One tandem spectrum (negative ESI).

dict(title=1, precursorMz=183.1025, z="1-", ce=27.5, mz_array=[57.034, 69.035, 70.092, 71.050, 85.030, 95.050, 107.050, 111.045, 111.082, 112.986, 124.017, 139.113, 165.019, 183.103], intensity_array=[406, 942, 202, 259, 165, 186, 775, 187, 321, 167, 179, 626, 220, 999], assignment=["C3H5O-", "C4H5O-", "", "C4H7O-", "C4H5O2- (loss of C6H10O)", "C6H7O- (loss of C4H8O2)", "C7H7O- (loss of C3H8O2)", "C6H7O2- (loss of C4H8O)", "C7H11O- (loss of C3H4O2)", "", "", "C9H15O- (loss of CO2)", "", "precursor"])
-> The ion is C10H15O3-. (p = 0.99).

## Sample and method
Organism listed for the study: Hypericum longistylum
Acquired on: Q Exactive
Dataset: Reference metabolome of Hypericum longistylum, several tissues, redundant spectra removed
